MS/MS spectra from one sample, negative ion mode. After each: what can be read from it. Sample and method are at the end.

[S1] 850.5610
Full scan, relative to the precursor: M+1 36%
144.906=163 224.068=130[C7H15NO5P-] 228.026=201
255.233=626[C16H31O2-] 283.243=412[C21H31-] 301.211=148
327.233=999[C22H31O2-] 384.753=119 790.538=864[C45H77NO8P-]
Result: Head-group and chain ions give phosphatidylcholine: PC 16:0_22:6, C46H80NO8P, [M+HCOO]-. RT 934 s. CE 25.

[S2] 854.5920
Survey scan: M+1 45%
115.880=35 173.867=39 259.242=45[C19H31-]
283.264=446[C18H35O2-] 301.226=247 303.233=999[C20H31O2-]
508.343=82 545.446=49 794.572=598[C45H81NO8P-]
Result: Level 3: PC 18:0_20:4 | C46H84NO8P | [M+HCOO]-. Chain lengths come from the fragments; sn-positions and double-bond positions are open. RT 923 s. CE 25.

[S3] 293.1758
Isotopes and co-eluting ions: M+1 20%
193.159=114[C13H21O-] 220.146=124[C14H20O2-•] 221.154=623[C14H21O2-]
236.077=22 236.105=999[C13H16O4-•] 236.133=25
249.186=76[C16H25O2-] 293.177=466[C17H25O4- precursor]
Result: Ion formula C17H25O4-; adduct and structure open. RT 936 s. CE 25.

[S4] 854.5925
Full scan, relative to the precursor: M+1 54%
88.872=52 120.977=38 168.042=51[C4H11NO4P-]
229.934=54[C2HNO10P-] 283.264=380[C18H35O2-] 303.233=999[C20H31O2-]
458.752=48 508.337=94 794.570=554[C45H81NO8P-]
Result: [M+HCOO]- of PC 18:0_20:4, C46H84NO8P (rule-based lipid annotation). RT 916 s. CE 25.

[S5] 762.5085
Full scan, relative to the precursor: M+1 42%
85.881=61 196.038=95[C5H11NO5P-] 229.194=86
255.233=717[C16H31O2-] 266.246=67 283.242=373[C21H31-]
301.211=223 327.232=999[C22H31O2-] 452.278=227[C21H43NO7P-]
762.504=470[C43H73NO8P- precursor]
Result: PE 16:0_22:6, C43H74NO8P, [M-H]-; phosphatidylethanolamine by its class-specific fragments. Chain lengths come from the fragments; sn-positions and double-bond positions are open. RT 918 s. CE 25.

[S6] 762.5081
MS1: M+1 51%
255.232=878[C16H31O2-] 283.243=346[C21H31-] 301.207=134
327.233=999[C22H31O2-] 383.925=78 452.279=281[C28H38NO4-]
762.510=555[C43H73NO8P- precursor]
Result: C43H73NO8P-; most likely C43H74NO8P as [M-H]-. No structure assigned. Likely class: Glycerophospholipids. RT 925 s. CE 25.

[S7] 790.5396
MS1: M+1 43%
228.884=151 283.270=586 327.233=999[C22H31O2-]
461.052=133 480.311=236[C30H42NO4-] 575.842=119
644.803=129 790.539=533[C45H77NO8P- precursor]
Result: C45H77NO8P-; most likely C45H78NO8P as [M-H]-. No structure assigned. Likely class: Glycerophospholipids. RT 918 s. CE 25.

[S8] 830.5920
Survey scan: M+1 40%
115.865=45 136.145=50 146.190=56
279.233=999[C18H31O2-] 283.264=338[C18H35O2-] 284.017=54[C7H11NO9P-]
301.233=285 306.054=57[C14H13NO5P-] 327.233=67[C22H31O2-]
725.289=64 770.570=673[C43H81NO8P-]
Result: PC 18:0_18:2, C44H84NO8P, [M+HCOO]-; phosphatidylcholine by its class-specific fragments. RT 918 s. CE 25.

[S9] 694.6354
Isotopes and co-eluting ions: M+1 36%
82.978=78 144.896=92 265.127=85
311.250=86 392.391=165 461.042=104
648.631=999[C42H82NO3-]
Result: Ion formula C43H84NO5-; adduct and structure open. RT 915 s. CE 25.

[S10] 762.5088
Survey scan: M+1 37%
125.852=81 140.011=118[C6H4O4-•] 255.233=788[C16H31O2-]
283.242=342[C21H31-] 284.164=87 301.233=277
327.233=999[C22H31O2-] 403.856=87 452.277=245[C21H43NO7P-]
762.507=491[C43H73NO8P- precursor]
Result: PE 16:0_22:6, C43H74NO8P, [M-H]-; phosphatidylethanolamine by its class-specific fragments. Double-bond positions are not determined. RT 910 s. CE 25.

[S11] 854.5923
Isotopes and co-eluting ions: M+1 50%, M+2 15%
87.039=40 141.027=39 222.099=36
228.024=84 259.243=62[C19H31-] 283.264=336[C18H35O2-]
301.222=68 303.233=999[C20H31O2-] 400.073=44
443.032=47 508.342=92 794.571=644[C45H81NO8P-]
Result: phosphatidylcholine; PC 18:0_20:4; C46H84NO8P; [M+HCOO]-. Chain lengths come from the fragments; sn-positions and double-bond positions are open. RT 944 s. CE 25.

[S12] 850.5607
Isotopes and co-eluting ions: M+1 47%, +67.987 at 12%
255.233=591[C16H31O2-] 283.242=256[C21H31-] 301.229=739
327.232=999[C22H31O2-] 790.542=945
Result: [M+HCOO]- of PC 16:0_22:6, C46H80NO8P (rule-based lipid annotation). Chain lengths come from the fragments; sn-positions and double-bond positions are open. RT 921 s. CE 25.

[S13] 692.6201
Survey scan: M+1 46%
164.888=216 290.877=230 450.545=280
646.614=999[C42H80NO3-]
Result: Ion formula C43H82NO5-; adduct and structure open. RT 943 s. CE 25.

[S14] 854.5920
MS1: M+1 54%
107.011=50 193.819=47 229.754=78
283.264=316[C18H35O2-] 301.223=91 303.233=999[C20H31O2-]
303.271=63 427.720=51 508.341=111[C25H51NO7P-]
794.570=658[C45H81NO8P-]
Result: Level 3: PC 18:0_20:4 | C46H84NO8P | [M+HCOO]-. RT 930 s. CE 25.

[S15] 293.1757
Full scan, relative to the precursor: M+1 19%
193.160=145[C13H21O-] 220.146=178[C14H20O2-•] 221.154=684[C14H21O2-]
230.066=26 236.078=27 236.105=999[C13H16O4-•]
236.133=30 249.186=84[C16H25O2-] 293.177=485[C17H25O4- precursor]
Result: Ion formula C17H25O4-; adduct and structure open. RT 915 s. CE 25.

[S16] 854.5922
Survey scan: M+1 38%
192.827=49 283.264=369[C18H35O2-] 290.287=47
301.210=138 303.233=999[C20H31O2-] 508.343=82
794.572=724
Result: PC 18:0_20:4, C46H84NO8P, [M+HCOO]-; phosphatidylcholine by its class-specific fragments. Double-bond positions are not determined. RT 937 s. CE 25.

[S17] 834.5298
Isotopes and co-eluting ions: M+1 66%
152.995=377[C3H6O5P-] 283.264=999[C18H35O2-] 301.238=264[C17H33O4-]
303.234=272[C20H31O2-] 389.007=166 406.711=182
419.254=460 747.496=503[C43H72O8P-]
Result: C46H77NO10P-; most likely C46H78NO10P as [M-H]-. No structure assigned. RT 913 s. CE 25.

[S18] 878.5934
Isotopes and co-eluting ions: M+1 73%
121.931=224 283.236=263 283.267=505
301.228=226 327.233=914[C22H31O2-] 508.341=231
527.475=191 571.445=232 700.563=579[C40H79NO6P-]
742.614=298 818.572=999[C47H81NO8P-] 832.655=292
Result: [M+HCOO]- of PC 40:6, C48H84NO8P. RT 919 s. CE 25.

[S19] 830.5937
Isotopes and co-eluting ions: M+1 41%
112.966=47 130.828=52 170.909=50
279.233=999[C18H31O2-] 283.264=208[C18H35O2-] 508.340=108[C25H51NO7P-]
603.838=63 732.972=61 770.570=612[C43H81NO8P-]
Result: PC 18:0_18:2, C44H84NO8P, [M+HCOO]-; phosphatidylcholine by its class-specific fragments. Chain lengths come from the fragments; sn-positions and double-bond positions are open. RT 933 s. CE 25.

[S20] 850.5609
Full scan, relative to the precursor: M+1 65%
129.927=120 168.043=139[C4H11NO4P-] 168.936=110
255.233=652[C16H31O2-] 276.296=118 283.240=253
301.234=318 327.233=999[C22H31O2-] 456.223=139
699.377=131 790.534=972
Result: Head-group and chain ions give phosphatidylcholine: PC 16:0_22:6, C46H80NO8P, [M+HCOO]-. Double-bond positions are not determined. RT 907 s. CE 25.

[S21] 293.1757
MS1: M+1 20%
193.159=168 220.147=146[C14H20O2-•] 221.129=25
221.154=754[C14H21O2-] 236.105=999[C13H16O4-•] 249.185=84[C16H25O2-]
293.177=523[C17H25O4- precursor]
Result: C17H25O4-; most likely C17H26O4 as [M-H]-. No structure assigned. RT 929 s. CE 25.
Possible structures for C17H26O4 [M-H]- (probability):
- CC(C)(C)C1=CC(O)(CCC(=O)O)C=C(C(C)(C)C)C1=O (0.36)
- CCOC(=O)C1=CC(O)(C(C)(C)C)C(=O)C(C(C)(C)C)=C1 (0.04)
- (3,5-ditert-butyl-4-hydroxyphenyl) 3-hydroxypropanoate, CC(C)(C)c1cc(OC(=O)CCO)cc(C(C)(C)C)c1O (0.04)
- something else (0.56)

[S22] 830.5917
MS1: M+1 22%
91.998=52[CH2NO4-] 110.940=62 279.232=999[C18H31O2-]
283.265=371[C18H35O2-] 466.347=58 508.341=63[C25H51NO7P-]
770.570=566[C43H81NO8P-]
Result: Head-group and chain ions give phosphatidylcholine: PC 18:0_18:2, C44H84NO8P, [M+HCOO]-. RT 910 s. CE 25.

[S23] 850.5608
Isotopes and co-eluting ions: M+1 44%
114.060=91 226.127=105 229.288=168
255.233=362[C16H31O2-] 283.242=293[C21H31-] 327.232=999[C22H31O2-]
362.222=113 480.310=209[C23H47NO7P-] 607.643=107
701.327=98 790.540=963[C45H77NO8P-]
Result: phosphatidylcholine; PC 16:0_22:6; C46H80NO8P; [M+HCOO]-. RT 942 s. CE 25.

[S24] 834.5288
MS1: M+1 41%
114.041=188 152.995=426[C3H6O5P-] 283.265=999[C18H35O2-]
301.211=216 383.908=195 419.255=467[C21H40O6P-]
437.267=200[C21H42O7P-] 643.880=169 747.495=595[C43H72O8P-]
Result: C46H77NO10P-; most likely C46H78NO10P as [M-H]-. No structure assigned. Likely class: Glycerophospholipids. RT 929 s. CE 25.

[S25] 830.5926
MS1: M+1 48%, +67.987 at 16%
144.959=43 279.233=999[C18H31O2-] 281.245=59
283.264=312[C18H35O2-] 301.233=137 413.818=49
508.339=71[C25H51NO7P-] 688.214=55 723.910=49
770.571=557[C43H81NO8P-]
Result: Fragments are those of a phosphatidylcholine. Mass fits PC 18:0_18:2, C44H84NO8P, as [M+HCOO]-. RT 925 s. CE 25.

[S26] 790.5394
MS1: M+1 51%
197.226=154 283.265=436[C18H35O2-] 295.168=133[C13H28O5P-]
301.210=341 302.968=130 327.232=999[C22H31O2-]
480.312=234[C30H42NO4-] 629.870=138 790.537=408[C45H77NO8P- precursor]
Result: C45H77NO8P-; most likely C45H78NO8P as [M-H]-. No structure assigned. RT 911 s. CE 25.

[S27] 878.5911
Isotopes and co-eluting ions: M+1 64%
138.933=209 232.748=197 234.832=210
283.265=615[C18H35O2-] 301.207=999 301.248=296
327.233=939[C22H31O2-] 554.230=237 700.573=371
742.612=379 818.571=964[C47H81NO8P-] 832.664=327
Result: Level 3: PC 18:0_22:6 | C48H84NO8P | [M+HCOO]-. Double-bond positions are not determined. RT 935 s. CE 25.

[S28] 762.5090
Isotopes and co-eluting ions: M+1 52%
76.014=95 173.819=96 229.195=113
255.233=762[C16H31O2-] 283.242=524[C21H31-] 301.213=173
327.232=999[C22H31O2-] 376.172=94 391.390=106
452.280=197[C28H38NO4-] 502.274=106[C28H41NO5P-] 732.747=94
762.510=603[C43H73NO8P- precursor]
Result: C43H73NO8P-; most likely C43H74NO8P as [M-H]-. No structure assigned. RT 932 s. CE 25.

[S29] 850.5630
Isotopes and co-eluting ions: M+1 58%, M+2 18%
110.941=132 255.232=586[C16H31O2-] 283.243=324[C21H31-]
318.390=115 327.233=999[C22H31O2-] 480.307=142
665.814=116 790.542=823
Result: Level 3: PC 16:0_22:6 | C46H80NO8P | [M+HCOO]-. RT 914 s. CE 25.

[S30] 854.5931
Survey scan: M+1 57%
259.244=67[C19H31-] 283.264=315[C18H35O2-] 301.224=186
303.233=999[C20H31O2-] 357.307=56 502.925=52
508.344=79 794.571=630[C45H81NO8P-]
Result: Head-group and chain ions give phosphatidylcholine: PC 18:0_20:4, C46H84NO8P, [M+HCOO]-. RT 909 s. CE 25.

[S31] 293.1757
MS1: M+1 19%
193.159=117 220.146=191[C14H20O2-•] 221.154=683[C14H21O2-]
221.179=21 236.077=27 236.105=999[C13H16O4-•]
236.126=24 239.778=22 249.185=95[C16H25O2-]
293.177=531[C17H25O4- precursor]
Result: Ion formula C17H25O4-; adduct and structure open. RT 908 s. CE 25.

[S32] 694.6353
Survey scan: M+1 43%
141.107=74 275.188=96 301.233=450
367.358=88[C24H47O2-] 392.391=191 648.628=999[C42H82NO3-]
Result: Ion formula C43H84NO5-; adduct and structure open. RT 908 s. CE 25.

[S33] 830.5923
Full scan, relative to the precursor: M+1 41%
110.928=52 279.233=999[C18H31O2-] 283.265=320
327.234=48 340.400=54 459.344=57
508.345=68 697.021=54 770.568=581[C43H81NO8P-]
Result: Head-group and chain ions give phosphatidylcholine: PC 18:0_18:2, C44H84NO8P, [M+HCOO]-. RT 940 s. CE 25.

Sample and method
Sample origin: Mus musculus
Instrument: Thermo Q Exactive Plus Orbitrap
Study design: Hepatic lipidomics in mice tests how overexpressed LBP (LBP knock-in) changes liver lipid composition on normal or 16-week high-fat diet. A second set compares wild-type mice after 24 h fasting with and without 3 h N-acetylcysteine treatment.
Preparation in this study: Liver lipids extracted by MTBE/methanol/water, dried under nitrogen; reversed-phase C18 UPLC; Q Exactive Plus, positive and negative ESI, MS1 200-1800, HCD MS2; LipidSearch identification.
Sample: treatment: 24 h fasting then N-acetylcysteine; material: liver; method: negative mode, reversed phase C18; time: 3 h NAC; genotype: wild type
Title: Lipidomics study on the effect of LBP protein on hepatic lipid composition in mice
